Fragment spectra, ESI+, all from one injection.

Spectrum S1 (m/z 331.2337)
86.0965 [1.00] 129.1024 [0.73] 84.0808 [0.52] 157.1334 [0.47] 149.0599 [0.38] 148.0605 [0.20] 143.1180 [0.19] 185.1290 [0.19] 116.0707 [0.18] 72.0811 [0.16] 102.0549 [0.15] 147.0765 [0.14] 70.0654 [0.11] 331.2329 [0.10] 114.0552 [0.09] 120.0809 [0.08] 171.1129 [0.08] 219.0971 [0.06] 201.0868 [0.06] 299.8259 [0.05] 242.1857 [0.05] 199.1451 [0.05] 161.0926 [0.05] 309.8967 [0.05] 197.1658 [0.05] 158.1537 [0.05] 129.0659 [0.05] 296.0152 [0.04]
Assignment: Ion C15H31N4O4+, likely [M+H]+ of C15H30N4O4; structure open. Class: Polypeptides. (p = 0.94). It comes off at 0.5 min.
Annotated peaks: 70.0654 C4H8N+; 72.0811 C4H10N+; 84.0808 C5H10N+; 86.0965 C5H12N+; 102.0549 C4H8NO2+; 114.0552 C5H8NO2+; 116.0707 C5H10NO2+; 120.0809 C8H10N+; 129.0659 C5H9N2O2+; 129.1024 C6H13N2O+; 143.1180 C7H15N2O+ (loss of C8H16N2O3); 147.0765 C5H11N2O3+ (loss of C10H20N2O); 148.0605 C5H10NO4+ (loss of C10H21N3); 149.0599 C9H9O2+ (loss of C6H22N4O2); 157.1334 C8H17N2O+ (loss of C7H14N2O3); 158.1537 C9H20NO+ (loss of C6H11N3O3); 161.0926 C6H13N2O3+ (loss of C9H18N2O); 171.1129 C8H15N2O2+ (loss of C7H16N2O2); 185.1290 C9H17N2O2+ (loss of C6H14N2O2); 197.1658 C11H21N2O+ (loss of C4H10N2O3); 199.1451 C10H19N2O2+ (loss of C5H12N2O2); 201.0868 C8H13N2O4+ (loss of C7H18N2); 242.1857 C12H24N3O2+ (loss of C3H7NO2); 331.2329 precursor

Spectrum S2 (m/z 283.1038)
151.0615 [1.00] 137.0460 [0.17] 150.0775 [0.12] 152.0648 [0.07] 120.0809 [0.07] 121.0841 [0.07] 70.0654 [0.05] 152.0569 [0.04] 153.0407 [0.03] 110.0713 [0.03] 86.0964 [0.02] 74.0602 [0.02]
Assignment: Ion C11H15N4O5+, likely [M+H]+ of C11H14N4O5; structure open. (p = 0.86). It comes off at 0.5 min.
Annotated peaks: 70.0654 C4H8N+; 120.0809 C8H10N+ (loss of C3H5N3O5); 137.0460 C5H5N4O+ (loss of C6H10O4); 151.0615 C6H7N4O+ (loss of C5H8O4)
Candidates for C11H14N4O5 [M+H]+, with the chance of each: 6-O-methylinosine, COc1ncnc2c1ncn2C1OC(CO)C(O)C1O 0.07; 1-Methylinosine, Cn1cnc2c(ncn2C2OC(CO)C(O)C2O)c1=O 0.06; other 0.87

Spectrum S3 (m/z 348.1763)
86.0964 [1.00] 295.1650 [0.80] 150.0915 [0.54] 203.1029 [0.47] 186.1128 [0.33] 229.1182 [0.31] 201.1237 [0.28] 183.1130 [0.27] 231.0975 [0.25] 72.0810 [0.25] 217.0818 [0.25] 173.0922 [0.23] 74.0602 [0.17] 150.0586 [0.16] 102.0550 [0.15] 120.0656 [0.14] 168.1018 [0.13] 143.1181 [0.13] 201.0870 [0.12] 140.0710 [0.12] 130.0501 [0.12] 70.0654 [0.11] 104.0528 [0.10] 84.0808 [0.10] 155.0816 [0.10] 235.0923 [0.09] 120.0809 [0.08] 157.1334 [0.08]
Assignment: Ion C14H26N3O7+, likely [M+H]+ of C14H25N3O7; structure open. Class: Polypeptides. (p = 0.94). It comes off at 0.5 min.
Annotated peaks: 70.0654 C4H8N+; 72.0810 C4H10N+; 74.0602 C3H8NO+; 84.0808 C5H10N+; 86.0964 C5H12N+; 102.0550 C4H8NO2+; 120.0656 C4H10NO3+; 120.0809 C8H10N+; 130.0501 C5H8NO3+; 140.0710 C7H10NO2+; 143.1181 C7H15N2O+; 150.0915 C9H12NO+ (loss of C5H14N2O6); 155.0816 C7H11N2O2+ (loss of C7H15NO5); 157.1334 C8H17N2O+ (loss of C6H9NO6); 168.1018 C9H14NO2+ (loss of C5H12N2O5); 173.0922 C7H13N2O3+ (loss of C7H13NO4); 183.1130 C9H15N2O2+ (loss of C5H11NO5); 186.1128 C9H16NO3+ (loss of C5H10N2O4); 201.0870 C8H13N2O4+ (loss of C6H13NO3); 201.1237 C9H17N2O3+ (loss of C5H9NO4); 203.1029 C8H15N2O4+ (loss of C6H11NO3); 217.0818 C8H13N2O5+ (loss of C6H13NO2); 229.1182 C10H17N2O4+ (loss of C4H9NO3); 231.0975 C9H15N2O5+ (loss of C5H11NO2); 235.0923 C8H15N2O6+ (loss of C6H11NO)

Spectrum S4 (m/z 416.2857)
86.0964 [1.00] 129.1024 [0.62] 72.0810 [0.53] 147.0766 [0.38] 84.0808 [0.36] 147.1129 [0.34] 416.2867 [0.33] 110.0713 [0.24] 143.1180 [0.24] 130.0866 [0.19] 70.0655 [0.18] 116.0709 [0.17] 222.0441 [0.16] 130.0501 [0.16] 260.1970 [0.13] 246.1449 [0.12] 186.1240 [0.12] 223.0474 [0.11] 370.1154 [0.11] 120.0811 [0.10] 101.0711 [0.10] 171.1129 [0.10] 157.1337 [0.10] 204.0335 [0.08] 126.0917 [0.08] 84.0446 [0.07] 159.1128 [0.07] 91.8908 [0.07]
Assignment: Ion C19H38N5O5+, likely [M+H]+ of C19H37N5O5; structure open. Class: Polypeptides. (p = 0.94). It comes off at 0.5 min.
Annotated peaks: 70.0655 C4H8N+; 72.0810 C4H10N+; 84.0446 C4H6NO+; 84.0808 C5H10N+; 86.0964 C5H12N+; 101.0711 C4H9N2O+; 110.0713 C5H8N3+; 116.0709 C5H10NO2+; 120.0811 C8H10N+; 126.0917 C7H12NO+; 129.1024 C6H13N2O+; 130.0501 C5H8NO3+; 130.0866 C6H12NO2+; 143.1180 C7H15N2O+; 147.0766 C5H11N2O3+; 147.1129 C6H15N2O2+; 157.1337 C8H17N2O+; 159.1128 C7H15N2O2+; 171.1129 C8H15N2O2+; 186.1240 C8H16N3O2+; 223.0474 C10H9NO5+•; 246.1449 C10H20N3O4+ (loss of C9H18N2O); 260.1970 C12H26N3O3+ (loss of C7H12N2O2); 416.2867 precursor

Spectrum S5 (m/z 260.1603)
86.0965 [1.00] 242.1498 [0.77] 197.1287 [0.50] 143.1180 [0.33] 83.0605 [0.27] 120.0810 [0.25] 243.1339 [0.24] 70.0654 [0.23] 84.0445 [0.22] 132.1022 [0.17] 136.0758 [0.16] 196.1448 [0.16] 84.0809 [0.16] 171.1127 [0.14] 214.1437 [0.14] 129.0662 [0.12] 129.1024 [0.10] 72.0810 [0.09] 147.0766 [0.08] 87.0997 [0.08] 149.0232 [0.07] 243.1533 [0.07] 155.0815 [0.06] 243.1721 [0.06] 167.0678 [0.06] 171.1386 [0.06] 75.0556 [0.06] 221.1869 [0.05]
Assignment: Ion C11H22N3O4+, likely [M+H]+ of C11H21N3O4; structure open. Class: Carboxylic acids and derivatives. (p = 0.95). It comes off at 0.5 min.
Annotated peaks: 70.0654 C4H8N+ (loss of C7H14N2O4); 72.0810 C4H10N+ (loss of C7H12N2O4); 75.0556 C2H7N2O+ (loss of C9H15NO3); 83.0605 C4H7N2+ (loss of C7H15NO4); 84.0445 C4H6NO+ (loss of C7H16N2O3); 84.0809 C5H10N+ (loss of C6H12N2O4); 86.0965 C5H12N+ (loss of C6H10N2O4); 120.0810 C8H10N+ (loss of C3H12N2O4); 129.0662 C5H9N2O2+ (loss of C6H13NO2); 129.1024 C6H13N2O+ (loss of C5H9NO3); 132.1022 C6H14NO2+ (loss of C5H8N2O2); 136.0758 C8H10NO+ (loss of C3H12N2O3); 143.1180 C7H15N2O+ (loss of C4H7NO3); 147.0766 C5H11N2O3+ (loss of C6H11NO); 155.0815 C7H11N2O2+ (loss of C4H11NO2); 171.1127 C8H15N2O2+ (loss of C3H7NO2); 171.1386 C10H19O2+ (loss of CH3N3O2); 196.1448 C10H18N3O+ (loss of CH2O2 + H2O); 197.1287 C10H17N2O2+ (loss of CH5NO2); 242.1498 C11H20N3O3+ (loss of H2O); 243.1339 C11H19N2O4+ (loss of NH3)
Candidates for C11H21N3O4 [M+H]+, with the chance of each: Gln-Ile, CCC(C)C(NC(=O)C(N)CCC(N)=O)C(=O)O 0.10; Gln-Leu, CC(C)CC(NC(=O)C(N)CCC(N)=O)C(=O)O 0.06; other 0.84

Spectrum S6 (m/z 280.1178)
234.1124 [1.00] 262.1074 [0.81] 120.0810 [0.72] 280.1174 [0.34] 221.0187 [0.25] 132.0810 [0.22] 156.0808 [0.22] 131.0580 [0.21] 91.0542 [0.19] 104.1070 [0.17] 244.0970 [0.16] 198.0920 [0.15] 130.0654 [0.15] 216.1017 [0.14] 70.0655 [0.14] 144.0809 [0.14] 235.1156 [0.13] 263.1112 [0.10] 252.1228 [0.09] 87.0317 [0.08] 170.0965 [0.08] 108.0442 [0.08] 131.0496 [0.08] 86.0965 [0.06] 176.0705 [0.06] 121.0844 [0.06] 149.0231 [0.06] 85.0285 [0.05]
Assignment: The ion is C14H18NO5+. Class: Carboxylic acids and derivatives. (p = 0.99). It comes off at 0.6 min.
Annotated peaks: 70.0655 C4H8N+; 85.0285 C4H5O2+ (loss of C10H13NO3); 86.0965 C5H12N+ (loss of C9H6O5); 91.0542 C7H7+ (loss of C7H11NO5); 108.0442 C6H6NO+ (loss of C8H12O4); 120.0810 C8H10N+ (loss of C6H8O5); 130.0654 C9H8N+ (loss of C5H10O5); 131.0496 C9H7O+ (loss of C5H11NO4); 132.0810 C9H10N+ (loss of C5H8O5); 144.0809 C10H10N+ (loss of C4H8O5); 149.0231 C8H5O3+ (loss of C6H13NO2); 156.0808 C11H10N+ (loss of C3H8O5); 170.0965 C12H12N+ (loss of C2H6O5); 176.0705 C10H10NO2+ (loss of C4H8O3); 198.0920 C13H12NO+ (loss of CH6O4); 216.1017 C13H14NO2+ (loss of CH2O2 + H2O); 234.1124 C13H16NO3+ (loss of CH2O2); 244.0970 C14H14NO3+ (loss of 2 H2O); 252.1228 C13H18NO4+ (loss of CO); 262.1074 C14H16NO4+ (loss of H2O); 280.1174 precursor

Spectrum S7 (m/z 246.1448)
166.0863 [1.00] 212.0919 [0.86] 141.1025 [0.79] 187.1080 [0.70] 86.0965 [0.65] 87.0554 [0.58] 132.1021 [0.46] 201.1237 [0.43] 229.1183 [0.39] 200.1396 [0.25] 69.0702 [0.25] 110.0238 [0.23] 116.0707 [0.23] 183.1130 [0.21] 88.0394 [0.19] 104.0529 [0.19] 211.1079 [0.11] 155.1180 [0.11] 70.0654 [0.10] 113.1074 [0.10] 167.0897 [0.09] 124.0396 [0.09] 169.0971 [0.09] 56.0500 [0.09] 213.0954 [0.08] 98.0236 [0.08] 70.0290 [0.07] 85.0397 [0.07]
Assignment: Ion C10H20N3O4+, likely [M+H]+ of C10H19N3O4; structure open. Class: Carboxylic acids and derivatives. (p = 0.97). It comes off at 0.6 min.
Annotated peaks: 56.0500 C3H6N+ (loss of C7H14N2O4); 69.0702 C5H9+ (loss of C5H11N3O4); 70.0290 C3H4NO+ (loss of C7H16N2O3); 70.0654 C4H8N+ (loss of C6H12N2O4); 85.0397 C3H5N2O+ (loss of C7H15NO3); 86.0965 C5H12N+ (loss of C5H8N2O4); 87.0554 C3H7N2O+ (loss of C7H13NO3); 88.0394 C3H6NO2+ (loss of C7H14N2O2); 98.0236 C4H4NO2+ (loss of C6H16N2O2); 110.0238 C5H4NO2+ (loss of C5H16N2O2); 113.1074 C6H13N2+ (loss of C4H7NO4); 116.0707 C5H10NO2+ (loss of C5H10N2O2); 124.0396 C6H6NO2+ (loss of C4H14N2O2); 132.1021 C6H14NO2+ (loss of C4H6N2O2); 141.1025 C7H13N2O+ (loss of C3H7NO3); 155.1180 C8H15N2O+ (loss of C2H5NO3); 166.0863 C9H12NO2+ (loss of CH8N2O2); 169.0971 C8H13N2O2+ (loss of C2H7NO2); 183.1130 C9H15N2O2+ (loss of CH5NO2); 187.1080 C8H15N2O3+ (loss of C2H5NO); 200.1396 C9H18N3O2+ (loss of CH2O2); 201.1237 C9H17N2O3+ (loss of CH3NO); 211.1079 C10H15N2O3+ (loss of H2O + NH3); 229.1183 C10H17N2O4+ (loss of NH3)
Candidates for C10H19N3O4 [M+H]+, with the chance of each: Asparaginyl-Isoleucine, CCC(C)C(NC(=O)C(N)CC(N)=O)C(=O)O 0.18; Asn-Leu, CC(C)CC(NC(=O)C(N)CC(N)=O)C(=O)O 0.04; other 0.78

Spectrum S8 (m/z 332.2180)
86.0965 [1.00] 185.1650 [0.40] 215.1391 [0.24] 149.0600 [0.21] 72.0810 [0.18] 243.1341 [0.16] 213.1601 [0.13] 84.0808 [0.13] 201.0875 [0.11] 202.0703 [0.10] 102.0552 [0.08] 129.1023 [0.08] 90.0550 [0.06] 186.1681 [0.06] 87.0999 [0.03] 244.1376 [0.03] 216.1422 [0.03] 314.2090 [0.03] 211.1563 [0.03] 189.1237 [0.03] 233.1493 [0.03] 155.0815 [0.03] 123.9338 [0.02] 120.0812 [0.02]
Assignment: Ion C15H30N3O5+, likely [M+H]+ of C15H29N3O5; structure open. (p = 0.95). It comes off at 0.7 min.
Annotated peaks: 72.0810 C4H10N+; 84.0808 C5H10N+; 86.0965 C5H12N+; 90.0550 C3H8NO2+; 102.0552 C4H8NO2+; 129.1023 C6H13N2O+; 149.0600 C9H9O2+ (loss of C6H21N3O3); 185.1650 C10H21N2O+ (loss of C5H9NO4); 201.0875 C8H13N2O4+ (loss of C7H17NO); 202.0703 C8H12NO5+ (loss of C7H18N2); 213.1601 C11H21N2O2+ (loss of C4H9NO3); 215.1391 C10H19N2O3+ (loss of C5H11NO2); 243.1341 C11H19N2O4+ (loss of C4H11NO)
Candidates for C15H29N3O5 [M+H]+, with the chance of each: Leu-Val-Thr, CC(C)CC(N)C(=O)NC(C(=O)NC(C(=O)O)C(C)O)C(C)C 0.09; Val-Leu-Thr, CC(C)CC(NC(=O)C(N)C(C)C)C(=O)NC(C(=O)O)C(C)O 0.05; Ile-Val-Thr, CCC(C)C(N)C(=O)NC(C(=O)NC(C(=O)O)C(C)O)C(C)C 0.04; other 0.82

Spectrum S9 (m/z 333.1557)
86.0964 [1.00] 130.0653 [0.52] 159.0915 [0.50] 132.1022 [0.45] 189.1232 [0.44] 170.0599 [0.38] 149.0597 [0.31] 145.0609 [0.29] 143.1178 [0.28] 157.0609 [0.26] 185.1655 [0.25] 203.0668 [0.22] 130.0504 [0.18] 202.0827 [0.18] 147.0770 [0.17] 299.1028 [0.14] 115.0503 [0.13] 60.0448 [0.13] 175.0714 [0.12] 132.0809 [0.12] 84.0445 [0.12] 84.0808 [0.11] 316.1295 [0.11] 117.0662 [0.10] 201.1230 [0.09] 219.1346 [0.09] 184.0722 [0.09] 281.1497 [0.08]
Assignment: Ion formula probably C16H21N4O4+. Another ion of the same compound would help confirm this. (p = 0.70). It comes off at 0.7 min.
Annotated peaks: 60.0448 C2H6NO+; 84.0445 C4H6NO+; 84.0808 C5H10N+; 86.0964 C5H12N+; 115.0503 C4H7N2O2+; 117.0662 C4H9N2O2+; 130.0504 C5H8NO3+; 130.0653 C9H8N+; 132.0809 C9H10N+; 132.1022 C6H14NO2+; 143.1178 C7H15N2O+ (loss of C9H6N2O3); 145.0609 C5H9N2O3+ (loss of C11H12N2O); 147.0770 C5H11N2O3+ (loss of C11H10N2O); 149.0597 C9H9O2+ (loss of C7H12N4O2); 157.0609 C6H9N2O3+ (loss of C10H12N2O); 159.0915 C10H11N2+ (loss of C6H10N2O4); 170.0599 C11H8NO+ (loss of C5H13N3O3); 175.0714 C6H11N2O4+ (loss of C10H10N2); 184.0722 C7H10N3O3+ (loss of C9H11NO); 189.1232 C8H17N2O3+ (loss of C8H4N2O); 201.1230 C9H17N2O3+ (loss of C7H4N2O); 202.0827 C7H12N3O4+ (loss of C9H9N); 316.1295 C16H18N3O4+ (loss of NH3)

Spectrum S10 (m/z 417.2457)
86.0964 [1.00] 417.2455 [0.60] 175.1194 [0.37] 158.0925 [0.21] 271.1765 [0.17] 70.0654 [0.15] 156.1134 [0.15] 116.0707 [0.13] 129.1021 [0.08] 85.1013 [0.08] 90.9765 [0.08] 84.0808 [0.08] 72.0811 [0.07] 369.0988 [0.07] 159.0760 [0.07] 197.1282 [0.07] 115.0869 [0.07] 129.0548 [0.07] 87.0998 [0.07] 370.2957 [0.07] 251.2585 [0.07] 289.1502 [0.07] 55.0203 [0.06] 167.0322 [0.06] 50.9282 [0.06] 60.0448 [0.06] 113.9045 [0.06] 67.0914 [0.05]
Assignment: Ion C17H33N6O6+, likely [M+H]+ of C17H32N6O6; structure open. Class: Polypeptides. (p = 0.94). It comes off at 0.7 min.
Annotated peaks: 60.0448 C2H6NO+; 70.0654 C4H8N+; 72.0811 C4H10N+; 84.0808 C5H10N+; 85.1013 C6H13+; 86.0964 C5H12N+; 115.0869 C5H11N2O+; 116.0707 C5H10NO2+; 129.0548 C6H9O3+; 129.1021 C6H13N2O+; 156.1134 C7H14N3O+; 158.0925 C6H12N3O2+; 159.0760 C6H11N2O3+; 175.1194 C6H15N4O2+; 197.1282 C10H17N2O2+; 271.1765 C12H23N4O3+ (loss of C5H10N2O3); 289.1502 C11H21N4O5+ (loss of C6H12N2O); 417.2455 precursor

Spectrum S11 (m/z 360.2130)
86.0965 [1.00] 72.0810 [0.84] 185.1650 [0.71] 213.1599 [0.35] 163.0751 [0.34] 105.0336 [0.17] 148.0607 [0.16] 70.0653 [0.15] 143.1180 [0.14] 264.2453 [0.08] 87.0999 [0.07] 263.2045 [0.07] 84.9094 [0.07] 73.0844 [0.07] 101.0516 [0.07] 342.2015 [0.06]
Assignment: Ion C16H30N3O6+, likely [M+H]+ of C16H29N3O6; structure open. (p = 0.97). It comes off at 0.8 min.
Annotated peaks: 70.0653 C4H8N+; 72.0810 C4H10N+; 86.0965 C5H12N+; 105.0336 C7H5O+; 143.1180 C7H15N2O+; 148.0607 C5H10NO4+; 163.0751 C10H11O2+ (loss of C6H19N3O4); 185.1650 C10H21N2O+ (loss of C6H9NO5); 213.1599 C11H21N2O2+ (loss of C5H9NO4); 342.2015 C16H28N3O5+ (loss of H2O)
Candidates for C16H29N3O6 [M+H]+, with the chance of each: Val-Leu-Glu, CC(C)CC(NC(=O)C(N)C(C)C)C(=O)NC(CCC(=O)O)C(=O)O 0.12; other 0.88

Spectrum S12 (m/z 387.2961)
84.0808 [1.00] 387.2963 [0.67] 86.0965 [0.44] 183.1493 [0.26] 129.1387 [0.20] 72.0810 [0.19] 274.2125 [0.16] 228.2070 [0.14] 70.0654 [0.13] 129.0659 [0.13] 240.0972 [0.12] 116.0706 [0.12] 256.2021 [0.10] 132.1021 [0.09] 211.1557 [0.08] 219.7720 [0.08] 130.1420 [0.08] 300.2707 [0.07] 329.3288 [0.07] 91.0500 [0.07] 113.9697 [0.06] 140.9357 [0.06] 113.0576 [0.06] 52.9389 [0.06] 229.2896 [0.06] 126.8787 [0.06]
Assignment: Ion C19H39N4O4+, likely [M+H]+ of C19H38N4O4; structure open. Class: Carboxylic acids and derivatives. (p = 0.90). It comes off at 0.8 min.
Annotated peaks: 70.0654 C4H8N+; 72.0810 C4H10N+; 84.0808 C5H10N+; 86.0965 C5H12N+; 91.0500 C2H7N2O2+; 116.0706 C5H10NO2+; 129.0659 C5H9N2O2+; 129.1387 C7H17N2+; 132.1021 C6H14NO2+; 183.1493 C10H19N2O+; 211.1557 C10H19N4O+ (loss of C9H20O3); 228.2070 C12H26N3O+ (loss of C7H13NO3); 256.2021 C13H26N3O2+ (loss of C6H13NO2); 274.2125 C13H28N3O3+ (loss of C6H11NO); 387.2963 precursor

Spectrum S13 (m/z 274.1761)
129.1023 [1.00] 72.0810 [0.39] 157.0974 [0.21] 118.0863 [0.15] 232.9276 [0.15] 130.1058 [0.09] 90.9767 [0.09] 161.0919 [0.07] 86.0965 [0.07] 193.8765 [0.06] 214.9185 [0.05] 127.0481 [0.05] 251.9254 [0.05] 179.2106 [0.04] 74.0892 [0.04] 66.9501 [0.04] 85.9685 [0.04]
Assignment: Ion C12H24N3O4+, likely [M+H]+ of C12H23N3O4; structure open. (p = 0.97). It comes off at 0.8 min.
Annotated peaks: 72.0810 C4H10N+; 86.0965 C5H12N+ (loss of C7H12N2O4); 118.0863 C5H12NO2+ (loss of C7H12N2O2); 129.1023 C6H13N2O+ (loss of C6H11NO3); 157.0974 C7H13N2O2+ (loss of C5H11NO2); 161.0919 C6H13N2O3+ (loss of C6H11NO)
Candidates for C12H23N3O4 [M+H]+, with the chance of each: Gly-Val-Val, CC(C)C(NC(=O)C(NC(=O)CN)C(C)C)C(=O)O 0.45; Val-Gly-Val, CC(C)C(N)C(=O)NCC(=O)NC(C(=O)O)C(C)C 0.05; other 0.50

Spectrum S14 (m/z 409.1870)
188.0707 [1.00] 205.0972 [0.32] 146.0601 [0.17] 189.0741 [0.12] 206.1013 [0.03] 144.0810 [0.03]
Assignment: The ion is C22H25N4O4+. Class: Indoles and derivatives. (p = 0.99). It comes off at 1.1 min.
Annotated peaks: 146.0601 C9H8NO+; 188.0707 C11H10NO2+; 205.0972 C11H13N2O2+
Candidates for C11H12N2O2 [2M+H]+, with the chance of each: Tryptophan, NC(Cc1c[nH]c2ccccc12)C(=O)O 0.30; other 0.70

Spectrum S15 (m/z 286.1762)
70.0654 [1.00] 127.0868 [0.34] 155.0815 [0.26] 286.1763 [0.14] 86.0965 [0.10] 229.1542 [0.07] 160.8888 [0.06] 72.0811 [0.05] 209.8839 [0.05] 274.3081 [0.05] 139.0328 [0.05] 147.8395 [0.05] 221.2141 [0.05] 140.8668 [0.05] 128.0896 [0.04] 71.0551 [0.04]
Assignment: Ion C13H24N3O4+, likely [M+H]+ of C13H23N3O4; structure open. (p = 0.97). It comes off at 1.5 min.
Annotated peaks: 70.0654 C4H8N+; 72.0811 C4H10N+; 86.0965 C5H12N+; 127.0868 C6H11N2O+ (loss of C7H13NO3); 155.0815 C7H11N2O2+ (loss of C6H13NO2); 229.1542 C11H21N2O3+ (loss of C2H3NO); 286.1763 precursor
Candidates for C13H23N3O4 [M+H]+, with the chance of each: Gly-Pro-Ile, CCC(C)C(NC(=O)C1CCCN1C(=O)CN)C(=O)O 0.15; Gly-Pro-Leu, CC(C)CC(NC(=O)C1CCCN1C(=O)CN)C(=O)O 0.10; other 0.75

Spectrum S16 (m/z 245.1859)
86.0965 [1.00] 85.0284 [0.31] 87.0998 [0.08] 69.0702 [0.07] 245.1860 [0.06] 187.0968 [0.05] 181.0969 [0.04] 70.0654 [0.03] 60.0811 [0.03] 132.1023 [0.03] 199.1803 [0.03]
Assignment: Level 3: C12H24N2O3 | [M+H]+ | Leucylleucine or isomer | CC(C)CC(N)C(=O)NC(CC(C)C)C(=O)O The spectrum does not separate it from H-Leu-Ile-OH (CCC(C)C(NC(=O)C(N)CC(C)C)C(=O)O). (Carboxylic acids and derivatives). It comes off at 1.7 min.
Annotated peaks: 70.0654 C4H8N+ (loss of C8H17NO3); 86.0965 C5H12N+ (loss of C7H13NO3); 132.1023 C6H14NO2+ (loss of C6H11NO); 199.1803 C11H23N2O+ (loss of CH2O2); 245.1860 precursor

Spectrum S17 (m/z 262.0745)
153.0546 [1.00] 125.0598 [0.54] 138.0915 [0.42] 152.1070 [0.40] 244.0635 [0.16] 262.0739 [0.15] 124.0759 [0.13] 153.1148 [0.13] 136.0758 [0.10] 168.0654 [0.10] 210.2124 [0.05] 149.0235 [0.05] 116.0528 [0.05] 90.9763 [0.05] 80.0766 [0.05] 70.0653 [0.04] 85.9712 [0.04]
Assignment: Ion C10H16NO5S+, likely [M+H]+ of C10H15NO5S; structure open. (p = 0.92). It comes off at 1.8 min.
Annotated peaks: 70.0653 C4H8N+ (loss of C6H8O5S); 116.0528 C5H10NS+ (loss of C5H6O5); 124.0759 C7H10NO+ (loss of C3H6O4S); 125.0598 C7H9O2+ (loss of C3H7NO3S); 136.0758 C8H10NO+ (loss of C2H6O4S); 138.0915 C8H12NO+ (loss of C2H4O4S); 149.0235 C8H5O3+ (loss of C2H11NO2S); 152.1070 C9H14NO+ (loss of CH2O4S); 153.0546 C8H9O3+ (loss of C2H7NO2S); 168.0654 C8H10NO3+ (loss of C2H6O2S); 244.0635 C10H14NO4S+ (loss of H2O); 262.0739 precursor

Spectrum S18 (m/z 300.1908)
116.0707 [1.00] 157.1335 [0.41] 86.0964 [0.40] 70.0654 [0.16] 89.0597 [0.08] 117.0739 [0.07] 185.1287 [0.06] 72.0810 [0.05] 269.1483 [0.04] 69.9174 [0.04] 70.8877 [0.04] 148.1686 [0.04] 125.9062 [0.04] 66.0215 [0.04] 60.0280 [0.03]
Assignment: Ion C14H26N3O4+, likely [M+H]+ of C14H25N3O4; structure open. Class: Carboxylic acids and derivatives. (p = 0.98). It comes off at 1.8 min.
Annotated peaks: 70.0654 C4H8N+; 72.0810 C4H10N+; 86.0964 C5H12N+; 116.0707 C5H10NO2+ (loss of C9H16N2O2); 157.1335 C8H17N2O+ (loss of C6H9NO3); 185.1287 C9H17N2O2+ (loss of C5H9NO2)
Candidates for C14H25N3O4 [M+H]+, with the chance of each: Ala-Ile-Pro, CCC(C)C(NC(=O)C(C)N)C(=O)N1CCCC1C(=O)O 0.11; Ala-Leu-Pro, CC(C)CC(NC(=O)C(C)N)C(=O)N1CCCC1C(=O)O 0.09; other 0.80

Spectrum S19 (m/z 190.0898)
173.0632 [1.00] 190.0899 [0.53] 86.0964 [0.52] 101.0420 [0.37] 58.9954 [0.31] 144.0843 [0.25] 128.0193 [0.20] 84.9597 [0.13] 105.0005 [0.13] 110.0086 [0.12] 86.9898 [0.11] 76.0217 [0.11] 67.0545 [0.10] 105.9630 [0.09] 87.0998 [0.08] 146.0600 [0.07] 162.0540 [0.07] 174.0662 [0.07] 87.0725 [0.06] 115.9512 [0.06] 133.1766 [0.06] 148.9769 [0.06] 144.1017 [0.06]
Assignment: Ion C8H16NO2S+, likely [M+H]+ of C8H15NO2S; structure open. Class: Carboxylic acids and derivatives. (p = 0.95). It comes off at 1.9 min.
Annotated peaks: 58.9954 C2H3S+ (loss of C6H13NO2); 67.0545 C5H7+ (loss of C3H9NO2S); 76.0217 C2H6NS+ (loss of C6H10O2); 86.0964 C5H12N+ (loss of C3H4O2S); 86.9898 C3H3OS+ (loss of C5H13NO); 101.0420 C5H9S+ (loss of C3H7NO2); 105.0005 C3H5O2S+ (loss of C5H11N); 144.0843 C7H14NS+ (loss of CH2O2); 144.1017 C7H14NO2+ (loss of CH2S); 173.0632 C8H13O2S+ (loss of NH3); 190.0899 precursor
Candidates for C8H15NO2S [M+H]+, with the chance of each: 2-(2-methylpropyl)-1,3-thiazolidine-4-carboxylic acid, CC(C)CC1NC(C(=O)O)CS1 0.35; 2-butyl-1,3-thiazolidine-4-carboxylic acid, CCCCC1NC(C(=O)O)CS1 0.17; 2-butan-2-yl-1,3-thiazolidine-4-carboxylic acid, CCC(C)C1NC(C(=O)O)CS1 0.03; other 0.45

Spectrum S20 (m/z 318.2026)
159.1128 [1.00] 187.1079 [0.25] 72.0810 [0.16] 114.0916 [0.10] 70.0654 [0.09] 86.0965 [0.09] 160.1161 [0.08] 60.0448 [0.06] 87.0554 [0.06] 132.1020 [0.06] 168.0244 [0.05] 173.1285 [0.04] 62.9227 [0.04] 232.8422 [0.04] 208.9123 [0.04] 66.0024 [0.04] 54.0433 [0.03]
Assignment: Ion C14H28N3O5+, likely [M+H]+ of C14H27N3O5; structure open. Class: Carboxylic acids and derivatives. (p = 0.98). It comes off at 2.0 min.
Annotated peaks: 60.0448 C2H6NO+; 70.0654 C4H8N+; 72.0810 C4H10N+; 86.0965 C5H12N+; 87.0554 C3H7N2O+; 114.0916 C6H12NO+; 132.1020 C6H14NO2+ (loss of C8H14N2O3); 159.1128 C7H15N2O2+ (loss of C7H13NO3); 173.1285 C8H17N2O2+ (loss of C6H11NO3); 187.1079 C8H15N2O3+ (loss of C6H13NO2)
Candidates for C14H27N3O5 [M+H]+, with the chance of each: Ser-Val-Leu, CC(C)CC(NC(=O)C(NC(=O)C(N)CO)C(C)C)C(=O)O 0.15; Ser-Val-Ile, CCC(C)C(NC(=O)C(NC(=O)C(N)CO)C(C)C)C(=O)O 0.12; other 0.73

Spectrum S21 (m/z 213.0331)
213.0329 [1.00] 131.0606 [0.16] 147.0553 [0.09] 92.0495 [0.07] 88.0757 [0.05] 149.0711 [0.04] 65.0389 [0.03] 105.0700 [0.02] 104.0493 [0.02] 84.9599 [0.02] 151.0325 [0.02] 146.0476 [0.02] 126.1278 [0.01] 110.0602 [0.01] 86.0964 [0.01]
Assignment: Ion C8H9N2O3S+, likely [M+H]+ of C8H8N2O3S; structure open. (p = 0.97). It comes off at 2.1 min.
Annotated peaks: 65.0389 C5H5+ (loss of C3H4N2O3S); 92.0495 C6H6N+ (loss of C2H3NO3S); 104.0493 C7H6N+ (loss of CH3NO3S); 105.0700 C8H9+ (loss of N2O3S); 110.0602 C6H8NO+ (loss of C2HNO2S); 131.0606 C8H7N2+ (loss of H2O3S); 146.0476 C8H6N2O+•; 147.0553 C8H7N2O+ (loss of H2O2S); 149.0711 C8H9N2O+ (loss of O2S); 151.0325 C7H7N2S+ (loss of CH2O3); 213.0329 precursor
Candidates for C8H8N2O3S [M+H]+, with the chance of each: 1-methylbenzimidazole-2-sulfonic acid, Cn1c(S(=O)(=O)O)nc2ccccc21 0.27; 6-methyl-1H-benzimidazole-2-sulfonic acid, Cc1ccc2nc(S(=O)(=O)O)[nH]c2c1 0.12; other 0.61

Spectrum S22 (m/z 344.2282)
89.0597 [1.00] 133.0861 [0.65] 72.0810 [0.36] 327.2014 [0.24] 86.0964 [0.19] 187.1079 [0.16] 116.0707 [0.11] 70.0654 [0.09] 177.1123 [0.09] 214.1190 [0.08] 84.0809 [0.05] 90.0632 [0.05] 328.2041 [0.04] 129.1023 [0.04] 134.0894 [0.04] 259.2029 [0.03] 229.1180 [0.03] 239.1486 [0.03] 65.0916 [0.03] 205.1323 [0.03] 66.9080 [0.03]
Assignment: The ion is C14H34NO8+. Class: Organooxygen compounds. (p = 1.00). It comes off at 2.2 min.
Annotated peaks: 89.0597 C4H9O2+; 133.0861 C6H13O3+; 177.1123 C8H17O4+ (loss of C6H17NO4); 327.2014 C14H31O8+ (loss of NH3)

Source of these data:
Organism: Mus sp.
MS platform: Q Exactive
Run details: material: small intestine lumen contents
Dataset: Mice GI lumen contents
MassIVE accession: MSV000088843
